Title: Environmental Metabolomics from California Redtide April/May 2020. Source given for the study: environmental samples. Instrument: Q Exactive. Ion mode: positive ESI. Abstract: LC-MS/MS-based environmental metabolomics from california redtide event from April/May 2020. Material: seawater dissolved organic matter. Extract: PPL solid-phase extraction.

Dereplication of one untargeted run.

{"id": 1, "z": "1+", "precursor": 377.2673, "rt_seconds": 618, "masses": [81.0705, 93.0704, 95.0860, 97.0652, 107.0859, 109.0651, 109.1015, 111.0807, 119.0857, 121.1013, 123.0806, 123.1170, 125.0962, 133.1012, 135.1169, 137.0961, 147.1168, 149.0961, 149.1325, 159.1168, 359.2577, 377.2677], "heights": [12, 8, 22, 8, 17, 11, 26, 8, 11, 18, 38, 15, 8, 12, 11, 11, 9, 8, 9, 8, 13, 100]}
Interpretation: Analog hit: 5-(1,2,4a,5-tetramethyl-7-oxo-3,4,8,8a-tetrahydro-2H-naphthalen-1-yl)-3-methylpentanoic acid | CC1=CC(=O)CC2C1(C)CCC(C)C2(C)CCC(C)CC(=O)O | [M+H]+ | delta +56.0262 | +C3H4O. That gives C23H36O4 ([M+H]+). The link is tentative.
Fragment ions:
  81.0705 C6H9+
  93.0704 C7H9+
  95.0860 C7H11+
  97.0652 C6H9O+
  107.0859 C8H11+
  109.0651 C7H9O+
  109.1015 C8H13+
  111.0807 C7H11O+
  119.0857 C9H11+
  123.1170 C9H15+
  125.0962 C8H13O+
  149.1325 C11H17+
  159.1168 C12H15+
  377.2677 precursor

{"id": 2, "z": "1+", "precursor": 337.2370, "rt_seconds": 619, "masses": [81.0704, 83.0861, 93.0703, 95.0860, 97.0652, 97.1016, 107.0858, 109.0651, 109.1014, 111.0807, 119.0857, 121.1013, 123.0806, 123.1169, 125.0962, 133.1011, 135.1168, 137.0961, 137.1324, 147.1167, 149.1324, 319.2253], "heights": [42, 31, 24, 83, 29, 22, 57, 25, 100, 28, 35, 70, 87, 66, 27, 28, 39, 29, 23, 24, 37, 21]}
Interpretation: The ion is C20H33O4+. Confidence 1.00.
Fragment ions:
  81.0704 C6H9+
  83.0861 C6H11+
  93.0703 C7H9+
  95.0860 C7H11+
  97.0652 C6H9O+
  97.1016 C7H13+
  107.0858 C8H11+
  109.0651 C7H9O+
  109.1014 C8H13+
  111.0807 C7H11O+
  119.0857 C9H11+
  123.1169 C9H15+
  125.0962 C8H13O+
  137.1324 C10H17+
  149.1324 C11H17+ (C9H16O4 lost)

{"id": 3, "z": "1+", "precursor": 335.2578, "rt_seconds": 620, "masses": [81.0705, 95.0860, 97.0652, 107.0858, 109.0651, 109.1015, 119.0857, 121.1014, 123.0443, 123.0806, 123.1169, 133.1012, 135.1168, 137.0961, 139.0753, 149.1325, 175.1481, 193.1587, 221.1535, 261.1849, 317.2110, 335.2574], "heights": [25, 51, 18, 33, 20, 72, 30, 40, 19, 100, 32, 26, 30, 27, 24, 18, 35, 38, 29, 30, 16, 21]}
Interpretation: The ion is C21H35O3+. Confidence 0.98.
Fragment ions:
  81.0705 C6H9+
  95.0860 C7H11+
  97.0652 C6H9O+
  107.0858 C8H11+
  109.0651 C7H9O+
  109.1015 C8H13+
  119.0857 C9H11+
  123.0443 C7H7O2+
  123.1169 C9H15+
  139.0753 C8H11O2+ (C13H24O lost)
  149.1325 C11H17+ (C10H18O3 lost)
  175.1481 C13H19+ (C8H16O3 lost)
  193.1587 C13H21O+ (C8H14O2 lost)
  221.1535 C14H21O2+ (C7H14O lost)
  261.1849 C17H25O2+ (C4H10O lost)
  335.2574 precursor

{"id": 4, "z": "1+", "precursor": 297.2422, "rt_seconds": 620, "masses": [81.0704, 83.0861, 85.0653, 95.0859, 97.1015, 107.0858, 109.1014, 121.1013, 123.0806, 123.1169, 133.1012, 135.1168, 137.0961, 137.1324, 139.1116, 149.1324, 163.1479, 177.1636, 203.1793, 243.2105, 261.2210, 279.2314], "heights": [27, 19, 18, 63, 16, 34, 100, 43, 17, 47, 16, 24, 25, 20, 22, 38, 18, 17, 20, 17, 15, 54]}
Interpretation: The ion is C18H33O3+. Confidence 1.00.
Fragment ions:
  81.0704 C6H9+
  83.0861 C6H11+
  85.0653 C5H9O+
  95.0859 C7H11+
  97.1015 C7H13+
  107.0858 C8H11+ (C10H22O3 lost)
  109.1014 C8H13+ (C10H20O3 lost)
  123.1169 C9H15+ (C9H18O3 lost)
  137.1324 C10H17+ (C8H16O3 lost)
  139.1116 C9H15O+ (C9H18O2 lost)
  149.1324 C11H17+ (C7H16O3 lost)
  163.1479 C12H19+ (C6H14O3 lost)
  177.1636 C13H21+ (C5H12O3 lost)
  203.1793 C15H23+ (C3H10O3 lost)
  243.2105 C18H27+ (3 H2O lost)
  261.2210 C18H29O+ (2 H2O lost)
  279.2314 C18H31O2+ (H2O lost)

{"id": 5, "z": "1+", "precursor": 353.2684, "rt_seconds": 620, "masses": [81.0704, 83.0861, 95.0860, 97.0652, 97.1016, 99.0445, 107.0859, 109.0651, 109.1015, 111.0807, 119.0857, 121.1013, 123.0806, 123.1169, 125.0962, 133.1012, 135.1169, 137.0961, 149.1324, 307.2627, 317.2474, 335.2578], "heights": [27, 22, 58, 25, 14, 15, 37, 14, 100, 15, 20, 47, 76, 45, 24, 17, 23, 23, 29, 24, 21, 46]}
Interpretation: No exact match. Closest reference: FA 18:2;O ([M+H]+ 297.2424), shifted by +56.0262 (+C3H4O). That gives C21H36O4 ([M+H]+). The scaffold is a hypothesis.
Fragment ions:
  81.0704 C6H9+
  83.0861 C6H11+
  95.0860 C7H11+
  97.0652 C6H9O+
  97.1016 C7H13+
  107.0859 C8H11+
  109.1015 C8H13+
  111.0807 C7H11O+
  119.0857 C9H11+
  123.1169 C9H15+
  125.0962 C8H13O+
  149.1324 C11H17+
  317.2474 C21H33O2+ (2 H2O lost)
  335.2578 C21H35O3+ (H2O lost)

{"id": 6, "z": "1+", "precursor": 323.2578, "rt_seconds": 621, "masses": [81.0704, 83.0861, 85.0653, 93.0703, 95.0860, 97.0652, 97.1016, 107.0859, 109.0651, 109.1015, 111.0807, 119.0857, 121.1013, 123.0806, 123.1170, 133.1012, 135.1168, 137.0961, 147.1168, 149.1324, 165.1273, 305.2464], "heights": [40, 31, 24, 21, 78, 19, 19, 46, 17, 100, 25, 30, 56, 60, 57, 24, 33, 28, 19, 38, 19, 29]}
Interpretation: The ion is C20H35O3+. Confidence 1.00.
Fragment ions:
  81.0704 C6H9+
  83.0861 C6H11+
  85.0653 C5H9O+
  93.0703 C7H9+
  95.0860 C7H11+
  97.0652 C6H9O+
  97.1016 C7H13+
  107.0859 C8H11+
  109.0651 C7H9O+
  109.1015 C8H13+
  111.0807 C7H11O+
  119.0857 C9H11+
  123.1170 C9H15+
  149.1324 C11H17+ (C9H18O3 lost)
  165.1273 C11H17O+ (C9H18O2 lost)

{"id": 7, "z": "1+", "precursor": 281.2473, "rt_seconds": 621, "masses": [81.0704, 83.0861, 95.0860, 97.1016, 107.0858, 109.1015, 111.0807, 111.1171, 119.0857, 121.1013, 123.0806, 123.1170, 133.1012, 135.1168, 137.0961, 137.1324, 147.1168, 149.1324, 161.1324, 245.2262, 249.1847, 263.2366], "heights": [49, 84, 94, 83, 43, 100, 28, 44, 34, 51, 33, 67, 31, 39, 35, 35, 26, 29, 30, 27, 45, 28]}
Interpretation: The ion is C18H33O2+. Confidence 1.00.
Fragment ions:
  81.0704 C6H9+
  83.0861 C6H11+ (C12H22O2 lost)
  95.0860 C7H11+ (C11H22O2 lost)
  97.1016 C7H13+ (C11H20O2 lost)
  107.0858 C8H11+ (C10H22O2 lost)
  109.1015 C8H13+ (C10H20O2 lost)
  111.0807 C7H11O+ (C11H22O lost)
  111.1171 C8H15+ (C10H18O2 lost)
  119.0857 C9H11+ (C9H22O2 lost)
  123.1170 C9H15+ (C9H18O2 lost)
  137.1324 C10H17+ (C8H16O2 lost)
  149.1324 C11H17+ (C7H16O2 lost)
  245.2262 C18H29+ (2 H2O lost)
  263.2366 C18H31O+ (H2O lost)

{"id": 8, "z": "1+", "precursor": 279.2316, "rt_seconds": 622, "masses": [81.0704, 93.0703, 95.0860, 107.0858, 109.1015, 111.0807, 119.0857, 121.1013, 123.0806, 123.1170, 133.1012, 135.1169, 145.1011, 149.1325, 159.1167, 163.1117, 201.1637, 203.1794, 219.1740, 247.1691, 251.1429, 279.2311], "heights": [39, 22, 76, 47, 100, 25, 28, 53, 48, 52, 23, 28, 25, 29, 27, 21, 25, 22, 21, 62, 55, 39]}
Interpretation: The ion is C18H31O2+. Confidence 0.99.
Fragment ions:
  81.0704 C6H9+ (C12H22O2 lost)
  93.0703 C7H9+ (C11H22O2 lost)
  95.0860 C7H11+ (C11H20O2 lost)
  107.0858 C8H11+ (C10H20O2 lost)
  109.1015 C8H13+ (C10H18O2 lost)
  111.0807 C7H11O+ (C11H20O lost)
  119.0857 C9H11+ (C9H20O2 lost)
  123.1170 C9H15+ (C9H16O2 lost)
  145.1011 C11H13+ (C7H18O2 lost)
  149.1325 C11H17+ (C7H14O2 lost)
  163.1117 C11H15O+ (C7H16O lost)
  201.1637 C15H21+ (C3H10O2 lost)
  203.1794 C15H23+ (C3H8O2 lost)
  219.1740 C15H23O+ (C3H8O lost)
  279.2311 precursor

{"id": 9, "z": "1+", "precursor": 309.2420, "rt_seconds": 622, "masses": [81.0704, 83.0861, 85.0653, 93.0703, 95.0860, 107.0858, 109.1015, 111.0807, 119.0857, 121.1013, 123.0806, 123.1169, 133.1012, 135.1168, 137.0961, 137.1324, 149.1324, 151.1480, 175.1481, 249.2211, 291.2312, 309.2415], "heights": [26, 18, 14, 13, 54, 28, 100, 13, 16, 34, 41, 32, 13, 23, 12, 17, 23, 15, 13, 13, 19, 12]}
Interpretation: The ion is C19H33O3+. Confidence 1.00.
Fragment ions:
  81.0704 C6H9+
  83.0861 C6H11+
  85.0653 C5H9O+
  93.0703 C7H9+
  95.0860 C7H11+
  107.0858 C8H11+
  109.1015 C8H13+
  111.0807 C7H11O+ (C12H22O2 lost)
  119.0857 C9H11+ (C10H22O3 lost)
  123.1169 C9H15+ (C10H18O3 lost)
  137.1324 C10H17+ (C9H16O3 lost)
  149.1324 C11H17+ (C8H16O3 lost)
  151.1480 C11H19+ (C8H14O3 lost)
  175.1481 C13H19+ (C6H14O3 lost)
  249.2211 C17H29O+ (C2H4O2 lost)
  309.2415 precursor

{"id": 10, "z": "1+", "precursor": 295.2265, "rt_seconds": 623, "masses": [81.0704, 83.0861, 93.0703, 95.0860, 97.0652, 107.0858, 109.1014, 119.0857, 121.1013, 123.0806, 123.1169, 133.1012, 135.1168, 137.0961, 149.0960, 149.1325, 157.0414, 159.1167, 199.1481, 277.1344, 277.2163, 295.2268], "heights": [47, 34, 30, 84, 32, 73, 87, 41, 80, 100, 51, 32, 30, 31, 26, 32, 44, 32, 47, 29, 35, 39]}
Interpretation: The ion is C18H31O3+. Confidence 1.00.
Fragment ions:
  81.0704 C6H9+
  83.0861 C6H11+
  93.0703 C7H9+
  95.0860 C7H11+
  97.0652 C6H9O+ (C12H22O2 lost)
  107.0858 C8H11+ (C10H20O3 lost)
  109.1014 C8H13+ (C10H18O3 lost)
  119.0857 C9H11+ (C9H20O3 lost)
  123.1169 C9H15+ (C9H16O3 lost)
  149.1325 C11H17+ (C7H14O3 lost)
  159.1167 C12H15+ (C6H16O3 lost)
  199.1481 C15H19+ (C3H12O3 lost)
  277.2163 C18H29O2+ (H2O lost)
  295.2268 precursor

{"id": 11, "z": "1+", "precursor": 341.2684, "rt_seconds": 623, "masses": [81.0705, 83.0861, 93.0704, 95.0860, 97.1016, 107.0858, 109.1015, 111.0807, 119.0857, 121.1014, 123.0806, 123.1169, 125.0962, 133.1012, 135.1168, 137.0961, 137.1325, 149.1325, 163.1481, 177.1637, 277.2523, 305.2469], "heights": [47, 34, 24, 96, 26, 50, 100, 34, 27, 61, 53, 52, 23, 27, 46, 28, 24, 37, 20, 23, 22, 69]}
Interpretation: The ion is C20H37O4+. Confidence 1.00.
Fragment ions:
  81.0705 C6H9+
  83.0861 C6H11+
  93.0704 C7H9+
  95.0860 C7H11+
  97.1016 C7H13+
  107.0858 C8H11+
  109.1015 C8H13+
  111.0807 C7H11O+
  119.0857 C9H11+
  123.1169 C9H15+
  125.0962 C8H13O+
  137.1325 C10H17+
  149.1325 C11H17+ (C9H20O4 lost)
  163.1481 C12H19+ (C8H18O4 lost)
  177.1637 C13H21+ (C7H16O4 lost)
  277.2523 C19H33O+ (CH2O2 + H2O lost)

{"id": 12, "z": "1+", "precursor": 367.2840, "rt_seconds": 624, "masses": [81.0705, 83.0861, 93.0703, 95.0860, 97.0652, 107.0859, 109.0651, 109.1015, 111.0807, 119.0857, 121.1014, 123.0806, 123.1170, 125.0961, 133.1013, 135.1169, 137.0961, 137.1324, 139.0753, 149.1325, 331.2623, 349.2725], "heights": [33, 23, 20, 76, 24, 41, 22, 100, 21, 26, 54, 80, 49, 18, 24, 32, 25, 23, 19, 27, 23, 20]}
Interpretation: The ion is C22H39O4+. Confidence 0.99.
Fragment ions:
  81.0705 C6H9+
  83.0861 C6H11+
  93.0703 C7H9+
  95.0860 C7H11+
  97.0652 C6H9O+
  107.0859 C8H11+
  109.0651 C7H9O+
  109.1015 C8H13+
  111.0807 C7H11O+
  119.0857 C9H11+
  123.1170 C9H15+
  125.0961 C8H13O+
  137.1324 C10H17+
  139.0753 C8H11O2+
  149.1325 C11H17+

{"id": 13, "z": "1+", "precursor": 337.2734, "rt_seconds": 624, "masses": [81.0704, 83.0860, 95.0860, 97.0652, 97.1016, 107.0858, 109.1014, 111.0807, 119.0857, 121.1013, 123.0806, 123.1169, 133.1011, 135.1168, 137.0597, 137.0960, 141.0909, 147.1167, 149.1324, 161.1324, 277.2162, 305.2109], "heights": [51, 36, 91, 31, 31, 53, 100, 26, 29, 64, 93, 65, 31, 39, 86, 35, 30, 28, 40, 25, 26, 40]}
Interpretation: The ion is C21H37O3+. Confidence 0.98.
Fragment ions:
  81.0704 C6H9+
  83.0860 C6H11+
  95.0860 C7H11+
  97.0652 C6H9O+
  97.1016 C7H13+
  107.0858 C8H11+
  109.1014 C8H13+
  111.0807 C7H11O+
  119.0857 C9H11+
  123.1169 C9H15+
  137.0597 C8H9O2+
  141.0909 C8H13O2+ (C13H24O lost)
  149.1324 C11H17+ (C10H20O3 lost)
  161.1324 C12H17+ (C9H20O3 lost)
  277.2162 C18H29O2+ (C3H8O lost)

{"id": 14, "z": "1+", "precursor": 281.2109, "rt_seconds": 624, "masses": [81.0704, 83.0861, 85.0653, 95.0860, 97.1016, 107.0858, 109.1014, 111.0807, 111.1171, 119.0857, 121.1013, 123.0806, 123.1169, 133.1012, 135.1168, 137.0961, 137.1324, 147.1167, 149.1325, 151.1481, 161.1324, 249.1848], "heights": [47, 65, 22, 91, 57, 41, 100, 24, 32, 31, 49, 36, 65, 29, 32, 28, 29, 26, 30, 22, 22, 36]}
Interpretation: The ion is C17H29O3+. Confidence 0.99.
Fragment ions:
  81.0704 C6H9+
  83.0861 C6H11+ (C11H18O3 lost)
  85.0653 C5H9O+ (C12H20O2 lost)
  95.0860 C7H11+ (C10H18O3 lost)
  97.1016 C7H13+ (C10H16O3 lost)
  107.0858 C8H11+ (C9H18O3 lost)
  109.1014 C8H13+ (C9H16O3 lost)
  111.0807 C7H11O+ (C10H18O2 lost)
  111.1171 C8H15+ (C9H14O3 lost)
  119.0857 C9H11+ (C8H18O3 lost)
  123.1169 C9H15+ (C8H14O3 lost)
  137.1324 C10H17+ (C7H12O3 lost)
  149.1325 C11H17+ (C6H12O3 lost)
  151.1481 C11H19+ (C6H10O3 lost)
  161.1324 C12H17+ (C5H12O3 lost)
  249.1848 C16H25O2+ (CH4O lost)

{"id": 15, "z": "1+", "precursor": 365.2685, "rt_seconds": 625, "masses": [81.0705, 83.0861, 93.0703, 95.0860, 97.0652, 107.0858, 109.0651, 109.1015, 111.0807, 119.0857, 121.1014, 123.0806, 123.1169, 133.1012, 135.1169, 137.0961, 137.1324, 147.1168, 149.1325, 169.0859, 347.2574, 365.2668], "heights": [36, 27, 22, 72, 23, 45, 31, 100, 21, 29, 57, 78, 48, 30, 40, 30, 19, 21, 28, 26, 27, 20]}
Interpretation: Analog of FA 20:3; mass difference +58.0055, +C2H2O2. Ion C22H37O4+, neutral C22H36O4. The link is tentative.
Fragment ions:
  81.0705 C6H9+
  83.0861 C6H11+
  93.0703 C7H9+
  95.0860 C7H11+
  97.0652 C6H9O+
  107.0858 C8H11+
  109.1015 C8H13+
  111.0807 C7H11O+
  119.0857 C9H11+
  123.1169 C9H15+
  137.1324 C10H17+
  149.1325 C11H17+
  169.0859 C9H13O3+ (C13H24O lost)
  365.2668 precursor

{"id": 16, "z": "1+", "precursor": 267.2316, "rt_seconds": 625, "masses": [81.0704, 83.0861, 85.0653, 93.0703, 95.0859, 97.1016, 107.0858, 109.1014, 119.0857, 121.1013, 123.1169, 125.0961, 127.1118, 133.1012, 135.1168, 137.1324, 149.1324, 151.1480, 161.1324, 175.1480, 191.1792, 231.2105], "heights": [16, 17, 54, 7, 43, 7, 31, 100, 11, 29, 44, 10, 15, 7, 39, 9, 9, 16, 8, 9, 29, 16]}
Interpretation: Likely formula C17H30O2 ([M+H]+, ion C17H31O2+). Confidence 0.80.
Fragment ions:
  81.0704 C6H9+ (C11H22O2 lost)
  83.0861 C6H11+ (C11H20O2 lost)
  85.0653 C5H9O+ (C12H22O lost)
  93.0703 C7H9+ (C10H22O2 lost)
  95.0859 C7H11+ (C10H20O2 lost)
  97.1016 C7H13+ (C10H18O2 lost)
  107.0858 C8H11+ (C9H20O2 lost)
  109.1014 C8H13+ (C9H18O2 lost)
  119.0857 C9H11+ (C8H20O2 lost)
  123.1169 C9H15+ (C8H16O2 lost)
  125.0961 C8H13O+ (C9H18O lost)
  127.1118 C8H15O+ (C9H16O lost)
  137.1324 C10H17+ (C7H14O2 lost)
  149.1324 C11H17+ (C6H14O2 lost)
  151.1480 C11H19+ (C6H12O2 lost)
  191.1792 C14H23+ (C3H8O2 lost)
  231.2105 C17H27+ (2 H2O lost)

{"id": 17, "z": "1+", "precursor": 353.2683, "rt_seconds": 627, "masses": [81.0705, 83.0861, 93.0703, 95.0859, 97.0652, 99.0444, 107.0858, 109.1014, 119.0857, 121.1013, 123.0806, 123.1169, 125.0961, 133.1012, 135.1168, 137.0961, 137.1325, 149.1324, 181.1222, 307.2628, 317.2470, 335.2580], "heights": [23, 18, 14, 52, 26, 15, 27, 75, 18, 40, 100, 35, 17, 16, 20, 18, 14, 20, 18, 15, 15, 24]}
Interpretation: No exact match. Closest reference: FA 18:2;O ([M+H]+ 297.2424), shifted by +56.0262 (+C3H4O). Ion C21H37O4+, neutral C21H36O4. The formula is firmer than the structure.
Fragment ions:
  81.0705 C6H9+
  83.0861 C6H11+
  93.0703 C7H9+
  95.0859 C7H11+
  97.0652 C6H9O+
  107.0858 C8H11+
  109.1014 C8H13+
  119.0857 C9H11+
  123.1169 C9H15+
  125.0961 C8H13O+
  137.1325 C10H17+
  149.1324 C11H17+
  181.1222 C11H17O2+ (C10H20O2 lost)
  335.2580 C21H35O3+ (H2O lost)

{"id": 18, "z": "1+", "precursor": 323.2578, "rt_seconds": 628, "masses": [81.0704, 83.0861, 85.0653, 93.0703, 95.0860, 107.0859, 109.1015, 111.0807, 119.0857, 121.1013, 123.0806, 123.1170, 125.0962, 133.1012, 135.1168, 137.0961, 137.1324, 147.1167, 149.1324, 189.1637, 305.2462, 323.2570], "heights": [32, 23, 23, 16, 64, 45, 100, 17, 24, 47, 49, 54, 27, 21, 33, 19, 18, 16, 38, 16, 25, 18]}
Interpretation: The ion is C20H35O3+. Confidence 1.00.
Fragment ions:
  81.0704 C6H9+
  83.0861 C6H11+
  85.0653 C5H9O+
  93.0703 C7H9+
  95.0860 C7H11+
  107.0859 C8H11+
  109.1015 C8H13+
  111.0807 C7H11O+
  119.0857 C9H11+
  123.1170 C9H15+
  125.0962 C8H13O+ (C12H22O2 lost)
  137.1324 C10H17+ (C10H18O3 lost)
  149.1324 C11H17+ (C9H18O3 lost)
  189.1637 C14H21+ (C6H14O3 lost)
  323.2570 precursor

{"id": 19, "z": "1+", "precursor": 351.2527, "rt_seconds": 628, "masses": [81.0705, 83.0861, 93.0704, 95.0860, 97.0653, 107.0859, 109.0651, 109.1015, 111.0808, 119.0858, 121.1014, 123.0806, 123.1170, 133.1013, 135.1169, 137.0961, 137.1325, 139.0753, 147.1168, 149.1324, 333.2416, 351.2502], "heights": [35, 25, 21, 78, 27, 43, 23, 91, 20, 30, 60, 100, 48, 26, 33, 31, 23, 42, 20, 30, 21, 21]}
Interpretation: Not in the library, but it fragments like FA 20:3 offset by +43.9898 = +CO2. Formula C21H34O4, [M+H]+. Treat the relationship as a lead only.
Fragment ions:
  81.0705 C6H9+
  83.0861 C6H11+
  93.0704 C7H9+
  95.0860 C7H11+
  97.0653 C6H9O+
  107.0859 C8H11+
  109.1015 C8H13+
  111.0808 C7H11O+
  119.0858 C9H11+
  123.1170 C9H15+
  137.1325 C10H17+
  139.0753 C8H11O2+
  149.1324 C11H17+
  351.2502 precursor

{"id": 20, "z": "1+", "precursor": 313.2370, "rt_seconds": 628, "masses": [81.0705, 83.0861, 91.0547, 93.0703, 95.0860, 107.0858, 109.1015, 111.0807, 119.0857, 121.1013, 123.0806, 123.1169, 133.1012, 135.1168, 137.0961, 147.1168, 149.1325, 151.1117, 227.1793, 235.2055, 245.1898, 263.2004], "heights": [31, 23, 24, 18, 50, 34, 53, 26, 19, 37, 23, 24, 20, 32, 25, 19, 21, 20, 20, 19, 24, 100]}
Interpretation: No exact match. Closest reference: methyl (2E,4E,8E)-7,13-dihydroxy-4,8,12-trimethyltetradeca-2,4,8-trienoate, COC(=O)C=CC(C)=CCC(O)C(C)=CCCC(C)C(C)O ([M+H]+ 311.2217), shifted by +2.0157 (+H2). Likely C18H32O4, observed as [M+H]+. The link is tentative.
Fragment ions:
  81.0705 C6H9+
  83.0861 C6H11+
  91.0547 C7H7+
  93.0703 C7H9+
  95.0860 C7H11+
  107.0858 C8H11+
  109.1015 C8H13+
  111.0807 C7H11O+
  119.0857 C9H11+ (C9H22O4 lost)
  123.1169 C9H15+ (C9H18O4 lost)
  149.1325 C11H17+ (C7H16O4 lost)
  227.1793 C17H23+ (CH10O4 lost)
  245.1898 C17H25O+ (CH8O3 lost)
  263.2004 C17H27O2+ (CH6O2 lost)

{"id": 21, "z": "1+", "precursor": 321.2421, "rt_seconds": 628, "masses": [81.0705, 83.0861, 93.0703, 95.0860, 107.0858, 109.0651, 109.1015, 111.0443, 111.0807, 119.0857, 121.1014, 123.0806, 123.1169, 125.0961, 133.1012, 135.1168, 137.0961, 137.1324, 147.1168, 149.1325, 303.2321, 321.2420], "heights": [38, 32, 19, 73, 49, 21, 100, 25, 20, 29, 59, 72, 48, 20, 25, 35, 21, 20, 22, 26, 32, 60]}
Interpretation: The ion is C20H33O3+. Confidence 1.00.
Fragment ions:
  81.0705 C6H9+
  83.0861 C6H11+
  93.0703 C7H9+
  95.0860 C7H11+
  107.0858 C8H11+
  109.0651 C7H9O+
  109.1015 C8H13+
  111.0443 C6H7O2+
  111.0807 C7H11O+
  119.0857 C9H11+
  123.1169 C9H15+ (C11H18O3 lost)
  125.0961 C8H13O+ (C12H20O2 lost)
  137.1324 C10H17+ (C10H16O3 lost)
  149.1325 C11H17+ (C9H16O3 lost)
  303.2321 C20H31O2+ (H2O lost)
  321.2420 precursor

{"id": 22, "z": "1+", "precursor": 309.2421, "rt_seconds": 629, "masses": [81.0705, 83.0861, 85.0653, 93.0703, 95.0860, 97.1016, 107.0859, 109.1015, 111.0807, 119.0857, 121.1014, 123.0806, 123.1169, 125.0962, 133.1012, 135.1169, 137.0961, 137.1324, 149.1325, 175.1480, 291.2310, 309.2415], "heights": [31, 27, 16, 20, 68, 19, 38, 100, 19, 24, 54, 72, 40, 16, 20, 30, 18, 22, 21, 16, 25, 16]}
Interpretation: The ion is C19H33O3+. Confidence 1.00.
Fragment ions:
  81.0705 C6H9+
  83.0861 C6H11+
  85.0653 C5H9O+
  93.0703 C7H9+
  95.0860 C7H11+
  97.1016 C7H13+
  107.0859 C8H11+
  109.1015 C8H13+
  111.0807 C7H11O+ (C12H22O2 lost)
  119.0857 C9H11+ (C10H22O3 lost)
  123.1169 C9H15+ (C10H18O3 lost)
  125.0962 C8H13O+ (C11H20O2 lost)
  137.1324 C10H17+ (C9H16O3 lost)
  149.1325 C11H17+ (C8H16O3 lost)
  175.1480 C13H19+ (C6H14O3 lost)
  309.2415 precursor

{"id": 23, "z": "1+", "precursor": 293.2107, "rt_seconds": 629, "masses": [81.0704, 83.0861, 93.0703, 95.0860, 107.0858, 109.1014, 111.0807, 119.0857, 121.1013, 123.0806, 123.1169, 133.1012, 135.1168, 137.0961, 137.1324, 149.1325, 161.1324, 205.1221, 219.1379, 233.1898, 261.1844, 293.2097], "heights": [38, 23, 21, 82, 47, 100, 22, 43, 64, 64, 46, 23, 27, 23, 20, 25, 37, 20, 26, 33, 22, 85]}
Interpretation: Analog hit: 5-hydroxyculmorin | CC1(C)C(O)CCC2(C)C3C(O)CC2(C)C(O)C31 | [M+H-H2O]+ | delta +56.0262 | +C3H4O. Ion formula C18H29O3+. The link is tentative.
Fragment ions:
  81.0704 C6H9+
  83.0861 C6H11+
  93.0703 C7H9+
  95.0860 C7H11+ (C11H18O3 lost)
  107.0858 C8H11+ (C10H18O3 lost)
  109.1014 C8H13+ (C10H16O3 lost)
  111.0807 C7H11O+ (C11H18O2 lost)
  119.0857 C9H11+ (C9H18O3 lost)
  123.1169 C9H15+ (C9H14O3 lost)
  137.1324 C10H17+ (C8H12O3 lost)
  149.1325 C11H17+ (C7H12O3 lost)
  161.1324 C12H17+ (C6H12O3 lost)
  205.1221 C13H17O2+ (C5H12O lost)
  219.1379 C14H19O2+ (C4H10O lost)
  233.1898 C16H25O+ (C2H4O2 lost)
  293.2097 precursor

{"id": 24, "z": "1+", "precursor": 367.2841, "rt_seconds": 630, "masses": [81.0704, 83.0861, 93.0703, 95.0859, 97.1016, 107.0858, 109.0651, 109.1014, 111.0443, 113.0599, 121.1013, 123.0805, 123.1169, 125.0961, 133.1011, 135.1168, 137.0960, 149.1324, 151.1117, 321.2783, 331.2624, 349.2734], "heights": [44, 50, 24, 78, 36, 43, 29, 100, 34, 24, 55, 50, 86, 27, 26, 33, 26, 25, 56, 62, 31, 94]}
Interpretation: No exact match. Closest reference: bempedoic acid, CC(C)(CCCCCC(O)CCCCCC(C)(C)C(=O)O)C(=O)O ([M+H-2H2O]+ 309.2424), shifted by +58.0419 (+C3H6O). That gives C22H39O4+. Treat the relationship as a lead only.
Fragment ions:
  81.0704 C6H9+
  83.0861 C6H11+
  93.0703 C7H9+
  95.0859 C7H11+
  97.1016 C7H13+
  107.0858 C8H11+
  109.1014 C8H13+
  123.1169 C9H15+
  125.0961 C8H13O+
  149.1324 C11H17+
  151.1117 C10H15O+
  349.2734 C22H37O3+ (H2O lost)

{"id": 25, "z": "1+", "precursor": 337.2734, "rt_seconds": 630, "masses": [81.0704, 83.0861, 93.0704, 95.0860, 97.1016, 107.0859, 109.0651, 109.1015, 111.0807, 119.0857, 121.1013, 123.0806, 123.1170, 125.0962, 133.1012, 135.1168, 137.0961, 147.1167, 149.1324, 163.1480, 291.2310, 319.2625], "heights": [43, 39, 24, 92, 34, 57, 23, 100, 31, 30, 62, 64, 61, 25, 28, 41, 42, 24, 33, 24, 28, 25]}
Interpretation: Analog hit: MG 16:1 | [M+H-H2O]+ | delta +26.0157 | +C2H2. That gives C21H37O3+. The scaffold is a hypothesis.
Fragment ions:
  81.0704 C6H9+
  83.0861 C6H11+
  93.0704 C7H9+
  95.0860 C7H11+
  97.1016 C7H13+
  107.0859 C8H11+
  109.0651 C7H9O+
  109.1015 C8H13+
  111.0807 C7H11O+
  119.0857 C9H11+
  123.1170 C9H15+
  125.0962 C8H13O+
  149.1324 C11H17+ (C10H20O3 lost)
  163.1480 C12H19+ (C9H18O3 lost)
